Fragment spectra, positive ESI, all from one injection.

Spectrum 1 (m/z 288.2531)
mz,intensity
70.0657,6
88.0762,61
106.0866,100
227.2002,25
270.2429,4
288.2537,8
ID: Level 2: Lauryl diethanolamide | C16H33NO3 | [M+H]+ | CCCCCCCCCCCC(=O)N(CCO)CCO Branching and double-bond position are not determined by this spectrum. Eluted at 11.5 min.
Annotated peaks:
70.0657 = C4H8N+
88.0762 = C4H10NO+
106.0866 = C4H12NO2+
227.2002 = C14H27O2+ (C2H7NO lost)
270.2429 = C16H32NO2+ (H2O lost)
288.2537 = C16H34NO3+ (precursor)

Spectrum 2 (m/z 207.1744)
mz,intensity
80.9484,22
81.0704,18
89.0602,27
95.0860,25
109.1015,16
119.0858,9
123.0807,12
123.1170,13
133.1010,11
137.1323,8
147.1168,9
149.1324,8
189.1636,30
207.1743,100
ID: The ion is C14H23O+. Eluted at 11.2 min.
Annotated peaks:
81.0704 = C6H9+
95.0860 = C7H11+
109.1015 = C8H13+ (C6H10O lost)
119.0858 = C9H11+ (C5H12O lost)
123.0807 = C8H11O+ (C6H12 lost)
123.1170 = C9H15+ (C5H8O lost)
133.1010 = C10H13+ (C4H10O lost)
137.1323 = C10H17+ (C4H6O lost)
147.1168 = C11H15+ (C3H8O lost)
149.1324 = C11H17+ (C3H6O lost)
189.1636 = C14H21+ (H2O lost)
207.1743 = C14H23O+ (precursor)

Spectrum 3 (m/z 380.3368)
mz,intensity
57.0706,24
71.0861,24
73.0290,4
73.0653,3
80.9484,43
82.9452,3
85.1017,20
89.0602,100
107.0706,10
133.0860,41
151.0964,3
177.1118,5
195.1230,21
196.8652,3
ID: [M+NH4]+ of C20H42O5: 3,6,9,12-Tetraoxatetracosan-1-ol, CCCCCCCCCCCCOCCOCCOCCOCCO, or an isomer much like it. Eluted at 12.2 min.
Annotated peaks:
57.0706 = C4H9+
71.0861 = C5H11+
73.0290 = C3H5O2+
85.1017 = C6H13+
107.0706 = C4H11O3+
195.1230 = C8H19O5+
Chance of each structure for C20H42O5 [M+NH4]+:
3,6,9,12-Tetraoxatetracosan-1-ol, CCCCCCCCCCCCOCCOCCOCCOCCO, p=40%
2-[2-[2-[2-(5-methylundecoxy)ethoxy]ethoxy]ethoxy]ethanol, CCCCCCC(C)CCCCOCCOCCOCCOCCO, p=5%
something else, p=55%

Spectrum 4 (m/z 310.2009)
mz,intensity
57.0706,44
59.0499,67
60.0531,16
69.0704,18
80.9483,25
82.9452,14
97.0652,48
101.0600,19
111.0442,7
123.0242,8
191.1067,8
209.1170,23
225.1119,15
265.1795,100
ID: The ion is C17H28NO4+. Eluted at 10.7 min.
Annotated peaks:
57.0706 = C4H9+
59.0499 = C3H7O+
69.0704 = C5H9+
97.0652 = C6H9O+
101.0600 = C5H9O2+
111.0442 = C6H7O2+
191.1067 = C12H15O2+
209.1170 = C12H17O3+
225.1119 = C12H17O4+ (C5H11N lost)
265.1795 = C16H25O3+ (CH3NO lost)

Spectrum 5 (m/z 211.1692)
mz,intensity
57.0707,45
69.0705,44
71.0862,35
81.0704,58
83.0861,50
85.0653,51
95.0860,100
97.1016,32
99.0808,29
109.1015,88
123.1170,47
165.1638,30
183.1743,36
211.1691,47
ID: The ion is C13H23O2+. Eluted at 11.0 min.
Annotated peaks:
57.0707 = C4H9+
69.0705 = C5H9+
71.0862 = C5H11+
81.0704 = C6H9+
83.0861 = C6H11+
85.0653 = C5H9O+
95.0860 = C7H11+
97.1016 = C7H13+
99.0808 = C6H11O+
109.1015 = C8H13+
123.1170 = C9H15+ (C4H8O2 lost)
165.1638 = C12H21+ (CH2O2 lost)
183.1743 = C12H23O+ (CO lost)
211.1691 = C13H23O2+ (precursor)

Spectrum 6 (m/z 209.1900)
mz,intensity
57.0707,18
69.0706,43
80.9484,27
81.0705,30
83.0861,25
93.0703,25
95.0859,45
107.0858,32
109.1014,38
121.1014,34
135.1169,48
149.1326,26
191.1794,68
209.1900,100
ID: The ion is C14H25O+. Class: Fatty Acyls. Eluted at 11.2 min.
Annotated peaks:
57.0707 = C4H9+
69.0706 = C5H9+
81.0705 = C6H9+
83.0861 = C6H11+
93.0703 = C7H9+
95.0859 = C7H11+
107.0858 = C8H11+
109.1014 = C8H13+
121.1014 = C9H13+ (C5H12O lost)
135.1169 = C10H15+ (C4H10O lost)
149.1326 = C11H17+ (C3H8O lost)
191.1794 = C14H23+ (H2O lost)
209.1900 = C14H25O+ (precursor)

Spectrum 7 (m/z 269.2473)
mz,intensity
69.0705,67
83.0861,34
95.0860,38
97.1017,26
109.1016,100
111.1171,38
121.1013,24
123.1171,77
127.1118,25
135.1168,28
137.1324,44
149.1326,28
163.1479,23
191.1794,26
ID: C17H33O2+; most likely C17H32O2 as [M+H]+. No structure assigned. Eluted at 11.3 min.
Annotated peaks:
69.0705 = C5H9+
83.0861 = C6H11+
95.0860 = C7H11+
97.1017 = C7H13+
109.1016 = C8H13+
111.1171 = C8H15+
121.1013 = C9H13+
123.1171 = C9H15+
127.1118 = C8H15O+
135.1168 = C10H15+
137.1324 = C10H17+
191.1794 = C14H23+ (C3H10O2 lost)
Chance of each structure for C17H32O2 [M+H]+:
CC(O)CC1C(C)(O)CCC2C(C)(C)CCCC21C, p=16%
something else, p=84%

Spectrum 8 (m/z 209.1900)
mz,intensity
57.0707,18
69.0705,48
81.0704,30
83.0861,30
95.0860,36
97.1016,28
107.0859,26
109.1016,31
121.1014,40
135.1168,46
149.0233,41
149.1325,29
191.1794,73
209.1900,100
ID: The ion is C14H25O+. Eluted at 11.7 min.
Annotated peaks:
57.0707 = C4H9+
69.0705 = C5H9+
81.0704 = C6H9+
83.0861 = C6H11+
95.0860 = C7H11+
97.1016 = C7H13+
107.0859 = C8H11+
109.1016 = C8H13+
121.1014 = C9H13+ (C5H12O lost)
135.1168 = C10H15+ (C4H10O lost)
149.1325 = C11H17+ (C3H8O lost)
191.1794 = C14H23+ (H2O lost)
209.1900 = C14H25O+ (precursor)

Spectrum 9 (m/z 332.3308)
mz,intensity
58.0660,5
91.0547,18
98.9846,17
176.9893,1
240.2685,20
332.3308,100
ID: [M]+ of C23H42N: Benzyl-dimethyl-tetradecylammonium, CCCCCCCCCCCCCC[N+](C)(C)Cc1ccccc1, or an isomer much like it. Eluted at 12.1 min.
Annotated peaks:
58.0660 = C3H8N+
91.0547 = C7H7+
240.2685 = C16H34N+ (C7H8 lost)
332.3308 = C23H42N+ (precursor)
Chance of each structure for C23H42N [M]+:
Benzyl-dimethyl-tetradecylammonium, CCCCCCCCCCCCCC[N+](C)(C)Cc1ccccc1, p=97%
something else, p=3%

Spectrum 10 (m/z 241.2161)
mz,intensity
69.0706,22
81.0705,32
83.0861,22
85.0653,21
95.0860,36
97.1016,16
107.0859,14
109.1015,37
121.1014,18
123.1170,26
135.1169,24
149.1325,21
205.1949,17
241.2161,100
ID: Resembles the [M+H]+ spectrum of FA 18:1 (m/z 283.2632); the precursor differs by -C3H6. Ion C15H29O2+, neutral C15H28O2. Most simply C3H6 fewer (shorter chain), position undetermined. Eluted at 11.2 min.
Annotated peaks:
69.0706 = C5H9+
81.0705 = C6H9+
83.0861 = C6H11+
85.0653 = C5H9O+
95.0860 = C7H11+
97.1016 = C7H13+
107.0859 = C8H11+
109.1015 = C8H13+
121.1014 = C9H13+
123.1170 = C9H15+
205.1949 = C15H25+ (2 H2O lost)
241.2161 = C15H29O2+ (precursor)

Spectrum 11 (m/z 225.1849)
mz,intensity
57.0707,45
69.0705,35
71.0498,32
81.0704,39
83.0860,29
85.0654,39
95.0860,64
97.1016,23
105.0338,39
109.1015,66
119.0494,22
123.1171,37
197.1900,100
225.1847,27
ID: The ion is C14H25O2+. Eluted at 11.7 min.
Annotated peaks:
57.0707 = C4H9+
69.0705 = C5H9+
71.0498 = C4H7O+
81.0704 = C6H9+
83.0860 = C6H11+
85.0654 = C5H9O+
95.0860 = C7H11+
97.1016 = C7H13+
109.1015 = C8H13+
123.1171 = C9H15+
197.1900 = C13H25O+ (CO lost)
225.1847 = C14H25O2+ (precursor)

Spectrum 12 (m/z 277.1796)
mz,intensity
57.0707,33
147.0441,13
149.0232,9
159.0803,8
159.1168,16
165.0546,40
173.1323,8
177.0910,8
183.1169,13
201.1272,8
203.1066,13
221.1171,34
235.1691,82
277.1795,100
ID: The ion is C17H25O3+. Eluted at 11.2 min.
Annotated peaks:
57.0707 = C4H9+
147.0441 = C9H7O2+
149.0232 = C8H5O3+
159.0803 = C11H11O+
159.1168 = C12H15+
165.0546 = C9H9O3+
173.1323 = C13H17+
177.0910 = C11H13O2+
183.1169 = C14H15+ (C3H10O3 lost)
201.1272 = C14H17O+ (C3H8O2 lost)
203.1066 = C13H15O2+ (C4H10O lost)
221.1171 = C13H17O3+ (C4H8 lost)
235.1691 = C15H23O2+ (C2H2O lost)
277.1795 = C17H25O3+ (precursor)

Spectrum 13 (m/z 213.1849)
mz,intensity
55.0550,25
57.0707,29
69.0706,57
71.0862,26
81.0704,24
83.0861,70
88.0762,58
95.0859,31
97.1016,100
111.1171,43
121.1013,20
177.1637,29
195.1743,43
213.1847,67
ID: The ion is C13H25O2+. Eluted at 11.2 min.
Annotated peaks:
55.0550 = C4H7+
57.0707 = C4H9+
69.0706 = C5H9+
71.0862 = C5H11+
81.0704 = C6H9+
83.0861 = C6H11+
95.0859 = C7H11+
97.1016 = C7H13+
111.1171 = C8H15+
177.1637 = C13H21+ (2 H2O lost)
195.1743 = C13H23O+ (H2O lost)
213.1847 = C13H25O2+ (precursor)

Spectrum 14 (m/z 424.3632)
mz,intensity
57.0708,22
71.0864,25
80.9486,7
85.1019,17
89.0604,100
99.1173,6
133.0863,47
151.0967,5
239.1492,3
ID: [M+NH4]+ of C22H46O6: Laureth-5, CCCCCCCCCCCCOCCOCCOCCOCCOCCO, or an isomer much like it. Eluted at 12.1 min.
Annotated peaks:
57.0708 = C4H9+
71.0864 = C5H11+
85.1019 = C6H13+
99.1173 = C7H15+
151.0967 = C6H15O4+
Chance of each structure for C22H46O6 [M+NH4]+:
Laureth-5, CCCCCCCCCCCCOCCOCCOCCOCCOCCO, p=34%
CCCCCC(C)CCCCCOCCOCCOCCOCCOCCO, p=7%
CCCCCCCCC(C)CCOCCOCCOCCOCCOCCO, p=6%
CCCCCCC(C)CCCCOCCOCCOCCOCCOCCO, p=3%
something else, p=50%

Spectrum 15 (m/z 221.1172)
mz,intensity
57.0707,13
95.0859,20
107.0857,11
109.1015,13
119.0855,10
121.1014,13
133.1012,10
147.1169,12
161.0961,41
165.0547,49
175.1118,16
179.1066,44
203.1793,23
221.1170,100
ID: The ion is C13H17O3+. Eluted at 11.0 min.
Annotated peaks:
57.0707 = C4H9+
95.0859 = C7H11+
107.0857 = C8H11+
109.1015 = C8H13+
119.0855 = C9H11+
121.1014 = C9H13+
133.1012 = C10H13+ (C3H4O3 lost)
147.1169 = C11H15+ (C2H2O3 lost)
161.0961 = C11H13O+ (C2H4O2 lost)
165.0547 = C9H9O3+ (C4H8 lost)
175.1118 = C12H15O+ (CH2O2 lost)
179.1066 = C11H15O2+ (C2H2O lost)
221.1170 = C13H17O3+ (precursor)

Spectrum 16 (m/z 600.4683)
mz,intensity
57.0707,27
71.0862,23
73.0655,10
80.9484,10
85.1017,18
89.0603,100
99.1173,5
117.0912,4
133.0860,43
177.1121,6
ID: Polidocanol, C30H62O10, [M+NH4]+, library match (level 2). SMILES CCCCCCCCCCCCOCCOCCOCCOCCOCCOCCOCCOCCOCCO Chain, branch and double-bond positions are not determined. Eluted at 12.0 min.
Annotated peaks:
57.0707 = C4H9+
71.0862 = C5H11+
73.0655 = C4H9O+
85.1017 = C6H13+
89.0603 = C4H9O2+
117.0912 = C6H13O2+
133.0860 = C6H13O3+
177.1121 = C8H17O4+

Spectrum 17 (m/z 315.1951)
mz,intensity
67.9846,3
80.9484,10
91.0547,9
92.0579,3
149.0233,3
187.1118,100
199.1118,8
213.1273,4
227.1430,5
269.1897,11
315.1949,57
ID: C20H26O3, seen as [M+H]+. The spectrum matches 1,4a-dimethyl-9-oxo-7-propan-2-yl-3,4,10,10a-tetrahydro-2H-phenanthrene-1-carboxylic acid, CC(C)c1ccc2c(c1)C(=O)CC1C(C)(C(=O)O)CCCC21C (MSI level 2). Eluted at 11.7 min.
Annotated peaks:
187.1118 = C13H15O+
199.1118 = C14H15O+
213.1273 = C15H17O+
227.1430 = C16H19O+ (C4H8O2 lost)
269.1897 = C19H25O+ (CH2O2 lost)
315.1949 = C20H27O3+ (precursor)

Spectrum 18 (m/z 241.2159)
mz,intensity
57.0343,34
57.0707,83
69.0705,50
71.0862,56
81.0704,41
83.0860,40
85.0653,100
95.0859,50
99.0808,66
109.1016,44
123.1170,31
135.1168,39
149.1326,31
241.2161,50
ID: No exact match. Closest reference: FA 18:1 ([M+H]+ 283.2632), shifted by -42.0470 (-C3H6). Likely C15H28O2, observed as [M+H]+. Probably C3H6 fewer (shorter chain); the site is not known. The link is tentative. Eluted at 11.8 min.
Annotated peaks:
57.0343 = C3H5O+
57.0707 = C4H9+
69.0705 = C5H9+
71.0862 = C5H11+
81.0704 = C6H9+
83.0860 = C6H11+
85.0653 = C5H9O+
95.0859 = C7H11+
99.0808 = C6H11O+
109.1016 = C8H13+
123.1170 = C9H15+
241.2161 = C15H29O2+ (precursor)

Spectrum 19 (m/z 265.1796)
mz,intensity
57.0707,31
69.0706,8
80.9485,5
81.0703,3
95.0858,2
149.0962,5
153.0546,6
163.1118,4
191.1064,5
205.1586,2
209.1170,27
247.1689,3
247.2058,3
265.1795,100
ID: The ion is C16H25O3+. Eluted at 10.9 min.
Annotated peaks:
57.0707 = C4H9+
69.0706 = C5H9+
81.0703 = C6H9+
95.0858 = C7H11+
149.0962 = C10H13O+
153.0546 = C8H9O3+
163.1118 = C11H15O+
191.1064 = C12H15O2+ (C4H10O lost)
205.1586 = C14H21O+ (C2H4O2 lost)
209.1170 = C12H17O3+ (C4H8 lost)
247.1689 = C16H23O2+ (H2O lost)
265.1795 = C16H25O3+ (precursor)

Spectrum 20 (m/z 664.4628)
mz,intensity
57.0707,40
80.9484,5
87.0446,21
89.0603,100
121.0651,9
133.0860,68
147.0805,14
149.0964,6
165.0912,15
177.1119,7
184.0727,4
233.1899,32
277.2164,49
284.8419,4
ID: C34H66NO11+; most likely C34H62O11 as [M+NH4]+. No structure assigned. Eluted at 11.5 min.
Annotated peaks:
57.0707 = C4H9+
87.0446 = C4H7O2+
89.0603 = C4H9O2+
121.0651 = C8H9O+
133.0860 = C6H13O3+
147.0805 = C10H11O+
149.0964 = C10H13O+
165.0912 = C10H13O2+
177.1119 = C8H17O4+
233.1899 = C16H25O+
277.2164 = C18H29O2+
Chance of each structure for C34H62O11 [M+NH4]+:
Oxtoxynol-10, CC(C)(C)CC(C)(C)c1ccc(OCCOCCOCCOCCOCCOCCOCCOCCOCCOCCO)cc1, p=48%
CCCCCCCCc1ccc(OCCOCCOCCOCCOCCOCCOCCOCCOCCOCCO)cc1, p=10%
something else, p=42%

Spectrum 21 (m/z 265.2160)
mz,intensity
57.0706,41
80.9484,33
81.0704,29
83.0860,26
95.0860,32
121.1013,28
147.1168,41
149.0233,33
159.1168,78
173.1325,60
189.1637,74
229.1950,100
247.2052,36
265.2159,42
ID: The ion is C17H29O2+. Eluted at 11.1 min.
Annotated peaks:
57.0706 = C4H9+
81.0704 = C6H9+
83.0860 = C6H11+
95.0860 = C7H11+
121.1013 = C9H13+
147.1168 = C11H15+
189.1637 = C14H21+ (C3H8O2 lost)
229.1950 = C17H25+ (2 H2O lost)
247.2052 = C17H27O+ (H2O lost)
265.2159 = C17H29O2+ (precursor)

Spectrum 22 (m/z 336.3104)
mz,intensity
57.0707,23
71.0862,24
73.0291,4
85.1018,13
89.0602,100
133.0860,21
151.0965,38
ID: [M+NH4]+ of C18H38O4: Triethylene Glycol Monododecyl Ether, CCCCCCCCCCCCOCCOCCOCCO, or an isomer much like it. Class: Organooxygen compounds. Eluted at 12.2 min.
Annotated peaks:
57.0707 = C4H9+
71.0862 = C5H11+
73.0291 = C3H5O2+
85.1018 = C6H13+
151.0965 = C6H15O4+
Chance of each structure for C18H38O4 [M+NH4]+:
Triethylene Glycol Monododecyl Ether, CCCCCCCCCCCCOCCOCCOCCO, p=39%
2-[2-[2-(10-methylundecoxy)ethoxy]ethoxy]ethanol, CC(C)CCCCCCCCCOCCOCCOCCO, p=3%
something else, p=58%

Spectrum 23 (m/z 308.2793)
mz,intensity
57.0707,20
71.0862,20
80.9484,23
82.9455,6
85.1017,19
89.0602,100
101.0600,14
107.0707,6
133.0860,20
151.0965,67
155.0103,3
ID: C16H38NO4+; most likely C16H34O4 as [M+NH4]+. No structure assigned. Class: Organooxygen compounds. Eluted at 11.9 min.
Annotated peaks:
57.0707 = C4H9+
71.0862 = C5H11+
85.1017 = C6H13+
101.0600 = C5H9O2+
107.0707 = C4H11O3+
151.0965 = C6H15O4+
Chance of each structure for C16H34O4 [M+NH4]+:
2-[2-(2-decoxyethoxy)ethoxy]ethanol, CCCCCCCCCCOCCOCCOCCO, p=49%
2-[2-[2-(8-methylnonoxy)ethoxy]ethoxy]ethanol, CC(C)CCCCCCCOCCOCCOCCO, p=14%
2-[2-[2-(3-methylnonoxy)ethoxy]ethoxy]ethanol, CCCCCCC(C)CCOCCOCCOCCO, p=6%
2-[2-[2-(7-methylnonoxy)ethoxy]ethoxy]ethanol, CCC(C)CCCCCCOCCOCCOCCO, p=4%
something else, p=27%

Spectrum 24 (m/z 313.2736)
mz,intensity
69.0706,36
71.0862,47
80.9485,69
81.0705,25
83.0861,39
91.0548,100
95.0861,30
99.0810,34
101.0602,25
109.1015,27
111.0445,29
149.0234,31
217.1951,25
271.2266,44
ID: The ion is C19H37O3+. Eluted at 12.2 min.
Annotated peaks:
69.0706 = C5H9+
71.0862 = C5H11+
81.0705 = C6H9+
83.0861 = C6H11+
91.0548 = C7H7+
95.0861 = C7H11+
99.0810 = C6H11O+
101.0602 = C5H9O2+
109.1015 = C8H13+
111.0445 = C6H7O2+
217.1951 = C16H25+ (C3H12O3 lost)
271.2266 = C16H31O3+ (C3H6 lost)

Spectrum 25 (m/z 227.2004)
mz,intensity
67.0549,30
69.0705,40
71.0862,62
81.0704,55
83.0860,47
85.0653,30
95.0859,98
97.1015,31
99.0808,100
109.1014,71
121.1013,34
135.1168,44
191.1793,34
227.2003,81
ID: C14H27O2+; most likely C14H26O2 as [M+H]+. No structure assigned. Eluted at 10.7 min.
Annotated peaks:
67.0549 = C5H7+
69.0705 = C5H9+
71.0862 = C5H11+
81.0704 = C6H9+
83.0860 = C6H11+
85.0653 = C5H9O+
95.0859 = C7H11+
97.1015 = C7H13+
99.0808 = C6H11O+
109.1014 = C8H13+
121.1013 = C9H13+
191.1793 = C14H23+ (2 H2O lost)
227.2003 = C14H27O2+ (precursor)

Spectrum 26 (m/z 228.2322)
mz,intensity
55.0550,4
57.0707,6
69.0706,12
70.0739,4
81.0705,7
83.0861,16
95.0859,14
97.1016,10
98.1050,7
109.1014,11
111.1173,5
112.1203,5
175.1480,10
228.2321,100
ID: The ion is C14H30NO+. Eluted at 12.0 min.
Annotated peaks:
55.0550 = C4H7+
57.0707 = C4H9+
69.0706 = C5H9+
81.0705 = C6H9+
83.0861 = C6H11+
95.0859 = C7H11+
97.1016 = C7H13+
109.1014 = C8H13+
111.1173 = C8H15+
228.2321 = C14H30NO+ (precursor)

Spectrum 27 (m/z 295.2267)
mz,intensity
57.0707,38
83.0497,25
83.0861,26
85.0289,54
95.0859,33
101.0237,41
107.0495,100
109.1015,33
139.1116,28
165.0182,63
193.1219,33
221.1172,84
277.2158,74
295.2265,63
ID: The ion is C18H31O3+. Eluted at 10.8 min.
Annotated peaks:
57.0707 = C4H9+
83.0497 = C5H7O+
83.0861 = C6H11+
85.0289 = C4H5O2+
95.0859 = C7H11+
101.0237 = C4H5O3+
107.0495 = C7H7O+
109.1015 = C8H13+
139.1116 = C9H15O+
193.1219 = C12H17O2+
277.2158 = C18H29O2+ (H2O lost)
295.2265 = C18H31O3+ (precursor)
Chance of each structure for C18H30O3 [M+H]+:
etheroleic acid, CCCCC=COC=CC=CCCCCCCCC(=O)O, p=7%
something else, p=93%

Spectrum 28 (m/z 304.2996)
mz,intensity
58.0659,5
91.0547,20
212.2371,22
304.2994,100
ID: [M]+ of C21H38N: Benzododecinium, CCCCCCCCCCCC[N+](C)(C)Cc1ccccc1, or an isomer much like it. Eluted at 10.9 min.
Annotated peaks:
58.0659 = C3H8N+
91.0547 = C7H7+
212.2371 = C14H30N+ (C7H8 lost)
304.2994 = C21H38N+ (precursor)
Chance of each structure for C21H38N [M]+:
Benzododecinium, CCCCCCCCCCCC[N+](C)(C)Cc1ccccc1, p=96%
something else, p=4%

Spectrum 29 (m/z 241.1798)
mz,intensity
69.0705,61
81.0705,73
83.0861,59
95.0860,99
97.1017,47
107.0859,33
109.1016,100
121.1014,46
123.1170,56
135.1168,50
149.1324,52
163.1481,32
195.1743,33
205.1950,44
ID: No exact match. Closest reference: bempedoic acid, CC(C)(CCCCCC(O)CCCCCC(C)(C)C(=O)O)C(=O)O ([M+H-2H2O]+ 309.2424), shifted by -68.0626 (-C5H8). That gives C14H25O3+. Treat the relationship as a lead only. Eluted at 10.9 min.
Annotated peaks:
69.0705 = C5H9+
81.0705 = C6H9+
83.0861 = C6H11+
95.0860 = C7H11+
97.1017 = C7H13+
107.0859 = C8H11+
109.1016 = C8H13+
121.1014 = C9H13+
123.1170 = C9H15+
135.1168 = C10H15+
149.1324 = C11H17+ (C3H8O3 lost)
163.1481 = C12H19+ (C2H6O3 lost)
195.1743 = C13H23O+ (CH2O2 lost)

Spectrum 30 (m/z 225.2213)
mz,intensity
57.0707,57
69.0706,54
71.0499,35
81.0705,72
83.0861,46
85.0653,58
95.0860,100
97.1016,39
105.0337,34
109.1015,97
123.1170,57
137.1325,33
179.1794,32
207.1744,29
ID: The ion is C15H29O+. Eluted at 11.6 min.
Annotated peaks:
57.0707 = C4H9+
69.0706 = C5H9+
71.0499 = C4H7O+
81.0705 = C6H9+
83.0861 = C6H11+
85.0653 = C5H9O+
95.0860 = C7H11+
97.1016 = C7H13+
109.1015 = C8H13+
123.1170 = C9H15+
137.1325 = C10H17+ (C5H12O lost)
179.1794 = C13H23+ (C2H6O lost)

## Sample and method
Mass spectrometer: Q Exactive
Sample metadata: run type: blank
Project: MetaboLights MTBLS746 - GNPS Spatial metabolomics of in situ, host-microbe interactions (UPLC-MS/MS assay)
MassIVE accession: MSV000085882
